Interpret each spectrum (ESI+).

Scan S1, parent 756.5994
259.2436, 14 = C19H31+; 276.2683, 100 = C19H34N+; 277.2712, 19; 294.2793, 10 = C19H36NO+;
300.2885, 19; 366.3326, 5; 378.3352, 5; 396.3473, 9 = C24H46NO3+;
558.5242, 11; 559.5278, 10 = C41H67+; 560.5399, 4 = C37H70NO2+; 576.5250, 4 = C33H70NO6+
Annotation?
C43H82NO9+; most likely C43H81NO9 as [M+H]+. No structure assigned. It comes off at 555 s.

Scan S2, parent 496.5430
140.1483, 5; 226.8986, 4; 254.2820, 6; 282.3161, 43 = C19H40N+;
284.3270, 16; 285.3336, 7; 300.3265, 100 = C19H42NO+; 301.3271, 24;
302.3373, 4; 338.3790, 4 = C23H48N+; 395.4348, 4; 494.5639, 41
What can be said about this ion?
Composition C33H70NO+; not identified further. It comes off at 676 s.

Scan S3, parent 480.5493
115.0782, 1; 172.0941, 2; 172.2145, 1; 181.0743, 1;
228.2716, 4 = C15H34N+; 256.3012, 5 = C17H38N+; 261.1411, 1; 268.3076, 2;
282.3166, 10 = C19H40N+; 283.3138, 2; 284.3362, 2; 287.3217, 1;
300.3227, 1; 312.3568, 1; 324.3722, 1; 328.3563, 2;
338.3770, 1; 338.4180, 1; 340.3921, 1; 356.3824, 1;
477.4412, 1; 480.5490, 100 = precursor
Identity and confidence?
Composition C33H70N+; not identified further. Class: Organonitrogen compounds. It comes off at 634 s.

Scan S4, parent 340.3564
97.1072, 2; 98.1023, 2; 111.1214, 1; 140.1474, 1;
294.3147, 1; 308.3320, 1 = C21H42N+ loss of CH4O; 322.3471, 16 = C22H44N+ loss of H2O; 323.3483, 3;
340.3564, 100 = precursor
Which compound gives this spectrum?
C22H46NO+; most likely C22H45NO as [M+H]+. No structure assigned. It comes off at 568 s.
Possible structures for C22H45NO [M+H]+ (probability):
  2-[[(Z)-icos-11-enyl]amino]ethanol, CCCCCCCCC=CCCCCCCCCCCNCCO: 28%
  3-(nonadec-1-enylamino)propan-1-ol, CCCCCCCCCCCCCCCCCC=CNCCCO: 6%
  CCCCCCCCCCCCCCCCC1CCC(O)C(C)N1 (in silico): 3%
  something else: 63%

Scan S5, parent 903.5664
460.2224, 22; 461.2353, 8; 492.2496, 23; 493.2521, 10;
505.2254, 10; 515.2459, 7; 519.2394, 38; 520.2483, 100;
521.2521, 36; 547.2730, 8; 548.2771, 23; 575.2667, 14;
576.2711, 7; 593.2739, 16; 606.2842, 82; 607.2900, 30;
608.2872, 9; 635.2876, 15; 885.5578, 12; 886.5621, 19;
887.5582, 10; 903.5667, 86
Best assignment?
Unknown. It comes off at 638 s.

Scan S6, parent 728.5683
97.0703, 4; 133.1052, 5; 135.1228, 4; 184.0772, 9 = C12H10NO+;
247.2416, 9 = C18H31+; 259.2411, 14; 264.2668, 5; 272.2562, 16;
276.2679, 100 = C19H34N+; 277.2707, 18; 294.2797, 12 = C19H36NO+; 338.3033, 7;
339.2871, 6; 340.2123, 5 = C18H30NO5+; 350.2993, 5; 368.3171, 9 = C22H42NO3+;
369.3209, 4; 435.2704, 4; 530.4926, 12; 531.4999, 6 = C32H67O5+;
589.5513, 6
Annotation?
Lipid HexCer 35:2;O3 (C41H77NO9, [M+H]+); chains and positions are not fixed. It comes off at 528 s.

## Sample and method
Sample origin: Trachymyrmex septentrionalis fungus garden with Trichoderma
MS platform: impact
This injection: extract: dichloromethane-methanol 2:1; treatment: Trichoderma sp. JKS1921; material: fungus garden
Study: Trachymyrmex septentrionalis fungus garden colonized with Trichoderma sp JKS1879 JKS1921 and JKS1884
